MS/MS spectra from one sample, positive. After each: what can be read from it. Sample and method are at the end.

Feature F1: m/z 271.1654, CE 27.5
67.055:270 | 69.071:530 = C5H9+ | 70.066:5942 = C4H8N+ | 81.070:290 | 84.081:200
86.097:3039 = C5H12N+ | 91.055:220 | 109.102:210 | 112.076:290 | 116.071:9999 = C5H10NO2+
120.081:210 | 128.107:1930 = C7H14NO+ | 156.102:260 | 209.079:320 | 243.149:240
Call: Ion C13H23N2O4+, likely [M+H]+ of C13H22N2O4; structure open. Class: Carboxylic acids and derivatives. Estimated probability 0.96.
Candidates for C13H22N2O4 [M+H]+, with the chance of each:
- 10% CC(=O)NC(CC(C)C)C(=O)N1CCCC1C(=O)O
- 7% CCC(C)C(NC(C)=O)C(=O)N1CCCC1C(=O)O (in silico)
- 83% other

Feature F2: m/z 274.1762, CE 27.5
56.966:380 | 60.056:220 | 70.066:1160 = C4H8N+ | 71.050:220 | 72.082:630 = C4H10N+
81.034:380 | 84.045:280 | 84.081:810 = C5H10N+ | 86.097:9999 = C5H12N+ | 112.022:630
122.060:260 | 129.103:340 | 140.071:650 = C7H10NO2+ | 157.134:5288 = C8H17N2O+ | 161.092:240
165.092:270 | 168.066:870 | 175.119:410 | 185.129:1860 = C9H17N2O2+ (loss of C3H7NO2) | 203.139:370
242.066:240 | 256.082:400
Call: Ion C12H24N3O4+, likely [M+H]+ of C12H23N3O4; structure open. Estimated probability 0.96.
Candidates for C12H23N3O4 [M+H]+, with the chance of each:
- 15% Ile-Ala-Ala, CCC(C)C(N)C(=O)NC(C)C(=O)NC(C)C(=O)O
- 11% Leu-Ala-Ala, CC(C)CC(N)C(=O)NC(C)C(=O)NC(C)C(=O)O
- 74% other

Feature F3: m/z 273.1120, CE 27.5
67.055:1040 = C5H7+ | 79.055:1570 = C6H7+ | 81.071:1110 = C6H9+ | 105.070:1400 = C8H9+ | 123.044:9589 = C7H7O2+
135.081:1700 = C9H11O+ | 137.060:7138 = C8H9O2+ | 149.060:1269 = C9H9O2+ | 161.060:1570 = C10H9O2+ | 163.075:3249 = C10H11O2+
187.075:1410 = C12H11O2+ (loss of C4H6O2) | 189.054:1269 = C11H9O3+ (loss of C5H8O) | 191.070:1410 = C11H11O3+ (loss of C5H6O) | 195.081:1130 = C14H11O+ (loss of C2H6O3) | 201.091:2949 = C13H13O2+ (loss of C3H4O2)
214.063:1010 = C13H10O3+• | 217.050:1990 = C12H9O4+ (loss of C4H8) | 227.107:1240 = C15H15O2+ (loss of CH2O2) | 229.086:1120 = C14H13O3+ (loss of C2H4O) | 232.073:3249 = C13H12O4+•
255.101:1090 = C16H15O3+ (loss of H2O) | 273.112:9999 = C16H17O4+ precursor
Call: Ion formula C16H17O4+; adduct and structure open. Estimated probability 0.99.

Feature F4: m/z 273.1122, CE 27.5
67.055:1400 = C5H7+ | 71.050:2759 = C4H7O+ | 79.055:7211 = C6H7+ | 81.071:2209 = C6H9+ | 91.055:1369 = C7H7+
97.065:3278 = C6H9O+ | 111.081:1860 = C7H11O+ | 133.028:2099 = C8H5O2+ | 147.044:1889 = C9H7O2+ | 162.031:1520 = C9H6O3+•
163.039:2959 = C9H7O3+ | 173.024:8871 | 177.055:2409 = C10H9O3+ (loss of C6H8O) | 185.060:1280 = C12H9O2+ (loss of C4H8O2) | 187.039:1660 = C11H7O3+ (loss of C5H10O)
195.080:1620 = C14H11O+ (loss of C2H6O3) | 199.039:1510 = C12H7O3+ (loss of C4H10O) | 213.054:1210 = C13H9O3+ (loss of C3H8O) | 213.090:1310 | 215.070:4609 = C13H11O3+ (loss of C3H6O)
241.086:9999 = C15H13O3+ (loss of CH4O) | 273.111:5571 = C16H17O4+ precursor
Call: Ion formula C16H17O4+; adduct and structure open. Estimated probability 0.98.

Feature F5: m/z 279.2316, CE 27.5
55.055:1080 = C4H7+ | 57.071:1330 = C4H9+ | 67.055:8949 = C5H7+ | 69.071:1340 = C5H9+ | 79.055:1789 = C6H7+
81.071:9999 = C6H9+ | 83.086:710 = C6H11+ | 91.055:710 = C7H7+ | 93.070:1689 = C7H9+ | 95.086:8808 = C7H11+
105.070:630 = C8H9+ | 107.086:920 = C8H11+ | 109.102:4599 = C8H13+ | 121.101:980 = C9H13+ | 123.117:2330 = C9H15+
131.086:610 = C10H11+ | 135.117:570 = C10H15+ | 137.133:830 = C10H17+ | 149.023:7270 | 243.211:670 = C18H27+ (loss of 2 H2O)
261.221:750 = C18H29O+ (loss of H2O) | 279.232:3940 = C18H31O2+ precursor
Call: Ion formula C18H31O2+; adduct and structure open. Estimated probability 1.00.

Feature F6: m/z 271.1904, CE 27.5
55.055:4289 = C4H7+ | 57.034:2519 = C3H5O+ | 67.055:6498 = C5H7+ | 69.071:3620 = C5H9+ | 71.050:1310 = C4H7O+
79.055:2549 = C6H7+ | 81.071:9569 = C6H9+ | 83.086:2020 = C6H11+ | 85.065:1280 = C5H9O+ | 91.055:2549 = C7H7+
93.070:2549 = C7H9+ | 95.086:9999 = C7H11+ | 97.065:1540 = C6H9O+ | 105.070:2330 = C8H9+ | 107.086:1210 = C8H11+
109.102:2080 = C8H13+ | 119.086:3020 = C9H11+ | 133.101:2209 = C10H13+ | 135.117:930 = C10H15+ | 161.132:3269 = C12H17+
179.143:930 = C12H19O+ (loss of C3H8O3) | 271.191:6010 = C15H27O4+ precursor
Call: Ion formula C15H27O4+; adduct and structure open. Estimated probability 1.00.

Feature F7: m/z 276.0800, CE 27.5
58.996:260 | 70.066:680 = C4H8N+ | 72.081:540 | 84.045:380 | 84.081:790 = C5H10N+
86.097:570 | 88.040:270 | 100.022:200 | 101.017:5849 = C3H5N2S+ | 103.055:230
110.060:270 | 120.081:1100 = C8H10N+ | 128.017:200 | 129.103:370 | 130.065:7260 = C9H8N+
143.040:270 | 145.076:280 | 147.022:9999 | 158.064:2780 | 176.020:850
276.081:660 = C13H14N3O2S+ precursor
Call: Ion C13H14N3O2S+; neutral C13H13N3O2S, RDBE 9; structure open.

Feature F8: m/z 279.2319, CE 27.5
55.055:880 = C4H7+ | 57.071:330 | 67.055:9999 = C5H7+ | 69.071:820 = C5H9+ | 79.055:1050 = C6H7+
81.071:9989 = C6H9+ | 83.086:380 | 93.070:1000 = C7H9+ | 95.086:7192 = C7H11+ | 107.086:640 = C8H11+
109.102:4231 = C8H13+ | 119.086:340 | 121.101:520 = C9H13+ | 123.117:2939 = C9H15+ | 131.086:280
133.102:320 | 135.117:450 = C10H15+ | 137.133:1020 = C10H17+ | 149.023:1060 | 187.148:280
261.221:320 | 279.232:3630 = C18H31O2+ precursor
Call: Ion formula C18H31O2+; adduct and structure open. Estimated probability 1.00.

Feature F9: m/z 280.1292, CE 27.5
70.030:1429 = C3H4NO+ | 72.082:3540 = C4H10N+ | 84.081:2759 = C5H10N+ | 87.056:4860 = C3H7N2O+ | 91.055:9467 = C7H7+
103.055:2729 = C8H7+ | 120.081:7890 = C8H10N+ | 129.102:2070 | 130.065:1500 = C9H8N+ | 131.049:1500 = C9H7O+
147.044:1429 | 149.023:2849 = C8H5O3+ | 150.027:3169 | 166.086:2871 = C9H12NO2+ | 172.076:2060 = C11H10NO+
175.087:6581 = C10H11N2O+ | 182.060:2590 = C12H8NO+ (loss of CH10N2O3) | 200.071:9999 = C12H10NO2+ (loss of CH8N2O2) | 221.092:4919 = C11H13N2O3+ (loss of C2H5NO) | 245.093:1350 = C13H13N2O3+ (loss of H2O + NH3)
246.076:7450 | 263.103:2490 = C13H15N2O4+ (loss of NH3)
Call: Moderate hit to asparaginyl-phenylalanine, NC(=O)CC(N)C(=O)NC(Cc1ccccc1)C(=O)O; C13H17N3O4 as [M+H]+. The formula is firmer than the structure.

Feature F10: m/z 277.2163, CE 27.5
55.055:1720 = C4H7+ | 67.055:3349 = C5H7+ | 69.071:1529 = C5H9+ | 79.055:7841 = C6H7+ | 81.071:3349 = C6H9+
83.086:740 = C6H11+ | 91.055:2619 = C7H7+ | 93.070:9999 = C7H9+ | 95.050:570 = C6H7O+ | 95.086:2240 = C7H11+
97.102:440 = C7H13+ | 105.070:970 = C8H9+ | 107.086:4729 = C8H11+ | 109.102:1390 = C8H13+ | 119.086:940 = C9H11+
121.101:4130 = C9H13+ | 133.101:1080 = C10H13+ | 135.117:5600 = C10H15+ | 147.117:730 = C11H15+ | 149.133:2549 = C11H17+
163.148:600 = C12H19+ | 277.216:6201 = C18H29O2+ precursor
Call: Ion formula C18H29O2+; adduct and structure open. Estimated probability 1.00.

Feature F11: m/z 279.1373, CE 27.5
55.055:3740 = C4H7+ | 57.071:570 = C4H9+ | 58.996:1839 = C2H3S+ | 70.066:400 = C4H8N+ | 76.022:580 = C2H6NS+
76.040:430 = C2H6NO2+ | 83.086:3449 = C6H11+ | 84.081:340 | 86.991:1340 = C3H3OS+ | 116.017:6020 = C4H6NOS+
144.011:3081 = C5H6NO2S+ | 149.023:5888 = C8H5O3+ | 159.084:890 = C8H15OS+ | 162.022:9999 = C5H8NO3S+ | 163.039:1060
177.070:380 | 205.065:2209 = C7H13N2O3S+ (loss of C4H10O) | 223.076:750 = C7H15N2O4S+ (loss of C4H8) | 233.060:1280 | 251.070:550
261.054:370 | 262.111:2220 = C11H20NO4S+ (loss of NH3)
Call: Ion formula C11H23N2O4S+; adduct and structure open. Estimated probability 0.99.

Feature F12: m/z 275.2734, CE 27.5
55.055:1579 = C4H7+ | 57.071:980 = C4H9+ | 67.055:3149 = C5H7+ | 69.071:3020 = C5H9+ | 79.055:1440 = C6H7+
81.071:9999 = C6H9+ | 83.086:1340 = C6H11+ | 91.055:560 = C7H7+ | 93.071:1639 = C7H9+ | 95.086:8359 = C7H11+
97.102:870 = C7H13+ | 105.070:700 = C8H9+ | 107.086:1999 = C8H11+ | 109.102:4938 = C8H13+ | 111.117:580 = C8H15+
121.102:1130 = C9H13+ | 123.117:2480 = C9H15+ | 135.117:1050 = C10H15+ | 137.133:1060 = C10H17+ | 149.133:1150 = C11H17+
163.149:570 = C12H19+ | 275.274:4719 = C20H35+ precursor
Call: Ion formula C20H35+; adduct and structure open. Estimated probability 1.00.
Candidates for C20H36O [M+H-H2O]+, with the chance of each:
- 6% icosa-9,11,14-trien-8-ol, CCCCCC=CCC=CC=CC(O)CCCCCCC
- 4% 6R,7S-Epoxy-3Z,9Z-eicosadiene, CCC=CCC1OC1CC=CCCCCCCCCCC
- 90% other

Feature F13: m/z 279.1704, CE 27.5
57.071:390 | 69.071:1240 = C5H9+ | 86.097:9999 = C5H12N+ | 120.081:1880 = C8H10N+ | 149.024:2929 = C8H5O3+
166.086:490 = C9H12NO2+ | 279.171:230 = C15H23N2O3+ precursor
Call: Ion C15H23N2O3+, likely [M+H]+ of C15H22N2O3; structure open. Class: Carboxylic acids and derivatives. Estimated probability 1.00.
Candidates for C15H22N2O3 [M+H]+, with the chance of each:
- 17% H-Ile-Phe, CCC(C)C(N)C(=O)NC(Cc1ccccc1)C(=O)O
- 6% H-Leu-Phe-OH, CC(C)CC(N)C(=O)NC(Cc1ccccc1)C(=O)O
- 77% other

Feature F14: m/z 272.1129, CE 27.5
56.966:950 | 65.039:530 = C5H5+ | 69.034:350 | 70.058:210 | 70.066:590 = C4H8N+
84.960:280 | 85.029:830 = C4H5O2+ | 86.097:210 | 92.050:6318 = C6H6N+ | 93.058:590
94.066:1070 = C6H8N+ | 97.029:210 | 98.976:620 | 110.060:9999 = C6H8NO+ | 116.986:270
152.070:290 | 158.997:410 | 177.007:370 | 248.991:310 | 254.105:220
272.114:2600 = C12H18NO6+ precursor
Call: Ion C12H18NO6+, likely [M+H]+ of C12H17NO6; structure open. Estimated probability 0.96.

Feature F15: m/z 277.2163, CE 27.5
55.055:1540 = C4H7+ | 67.055:3039 = C5H7+ | 69.071:1290 = C5H9+ | 79.055:7460 = C6H7+ | 81.071:3479 = C6H9+
83.086:900 = C6H11+ | 91.055:2549 = C7H7+ | 93.070:9999 = C7H9+ | 95.050:680 = C6H7O+ | 95.086:2370 = C7H11+
105.070:1390 = C8H9+ | 107.086:4760 = C8H11+ | 109.102:1220 = C8H13+ | 119.086:1000 = C9H11+ | 121.101:4199 = C9H13+
133.101:1040 = C10H13+ | 135.117:4409 = C10H15+ | 147.117:670 = C11H15+ | 149.133:2130 = C11H17+ | 161.132:510 = C12H17+
163.148:570 = C12H19+ | 277.216:6371 = C18H29O2+ precursor
Call: Ion formula C18H29O2+; adduct and structure open. Estimated probability 1.00.

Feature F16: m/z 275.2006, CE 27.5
55.055:1440 = C4H7+ | 67.055:2209 = C5H7+ | 69.071:1000 = C5H9+ | 79.055:2539 = C6H7+ | 81.071:1839 = C6H9+
91.055:4189 = C7H7+ | 93.071:1880 = C7H9+ | 95.086:1090 = C7H11+ | 105.070:5952 = C8H9+ | 107.086:1100 = C8H11+
109.102:660 = C8H13+ | 117.070:1220 = C9H9+ | 119.086:3659 = C9H11+ | 121.101:840 = C9H13+ | 131.086:1610 = C10H11+
133.101:3530 = C10H13+ | 145.101:960 = C11H13+ | 147.117:2270 = C11H15+ | 149.097:750 = C10H13O+ | 159.117:1060 = C12H15+
173.132:820 = C13H17+ | 275.201:9999 = C18H27O2+ precursor
Call: Ion formula C18H27O2+; adduct and structure open. Class: Fatty Acyls. Estimated probability 1.00.

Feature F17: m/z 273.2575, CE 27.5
55.055:1610 = C4H7+ | 67.055:2280 = C5H7+ | 69.071:3569 = C5H9+ | 79.055:1510 = C6H7+ | 81.071:7040 = C6H9+
93.070:3000 = C7H9+ | 95.086:7011 = C7H11+ | 105.070:2629 = C8H9+ | 107.086:4838 = C8H11+ | 109.102:5341 = C8H13+
119.086:2419 = C9H11+ | 121.101:4350 = C9H13+ | 123.117:3701 = C9H15+ | 135.117:2629 = C10H15+ | 147.117:1889 = C11H15+
149.133:3960 = C11H17+ | 161.133:2409 = C12H17+ | 163.148:2981 = C12H19+ | 177.164:1650 = C13H21+ (loss of C7H12) | 189.164:2149 = C14H21+ (loss of C6H12)
217.195:2430 = C16H25+ (loss of C4H8) | 273.258:9999 = C20H33+ precursor
Call: Ion formula C20H33+; adduct and structure open. Estimated probability 1.00.

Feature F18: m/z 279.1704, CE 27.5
57.071:350 | 69.071:1170 = C5H9+ | 86.097:9999 = C5H12N+ | 120.081:1739 = C8H10N+ | 149.023:2590 = C8H5O3+
166.087:590 = C9H12NO2+ | 279.170:300 = C15H23N2O3+ precursor
Call: Ion C15H23N2O3+, likely [M+H]+ of C15H22N2O3; structure open. Class: Carboxylic acids and derivatives. Estimated probability 1.00.
Candidates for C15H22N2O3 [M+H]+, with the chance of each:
- 17% H-Ile-Phe, CCC(C)C(N)C(=O)NC(Cc1ccccc1)C(=O)O
- 6% H-Leu-Phe-OH, CC(C)CC(N)C(=O)NC(Cc1ccccc1)C(=O)O
- 77% other

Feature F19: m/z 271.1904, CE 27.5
55.055:3963 = C4H7+ | 57.034:2436 = C3H5O+ | 67.055:5571 = C5H7+ | 69.071:3191 = C5H9+ | 71.050:1276 = C4H7O+
79.055:3113 = C6H7+ | 81.071:9206 = C6H9+ | 83.086:2378 = C6H11+ | 91.055:3423 = C7H7+ | 93.071:3191 = C7H9+
95.086:9999 = C7H11+ | 97.065:1430 = C6H9O+ | 105.070:2224 = C8H9+ | 107.086:1547 = C8H11+ | 109.102:1875 = C8H13+
119.086:2823 = C9H11+ | 133.101:1779 = C10H13+ | 137.060:1547 = C8H9O2+ | 153.018:2088 | 161.133:3017 = C12H17+
226.123:1063 | 271.191:4584 = C15H27O4+ precursor
Call: Ion formula C15H27O4+; adduct and structure open. Estimated probability 1.00.

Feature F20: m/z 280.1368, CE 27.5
87.027:420 = C4H7S+ | 118.065:180 = C8H8N+ | 120.081:730 = C8H10N+ | 121.089:790 = C8H11N+• | 122.097:430 = C8H12N+
132.081:340 = C9H10N+ | 134.096:260 = C9H12N+ | 145.089:290 = C10H11N+• | 146.096:1980 = C10H12N+ | 147.104:340 = C10H13N+•
148.062:860 | 148.112:1620 = C10H14N+ | 149.023:270 | 150.027:290 | 160.112:210 = C11H14N+
174.128:450 = C12H16N+ | 176.143:1010 = C12H18N+ | 192.102:220 = C11H14NO2+ (loss of C4H8S) | 208.115:1420 = C12H18NS+ (loss of C3H4O2) | 210.058:260 = C10H12NO2S+ (loss of C5H10)
236.147:1410 = C14H22NS+ (loss of CO2) | 280.137:9999 = C15H22NO2S+ precursor
Call: Ion formula C15H22NO2S+; adduct and structure open. Estimated probability 0.94.

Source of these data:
Species named by the depositors: Raphanus sativus
Instrument: Q Exactive
Dataset: Reference metabolome of Raphanus sativus, several tissues, redundant spectra removed
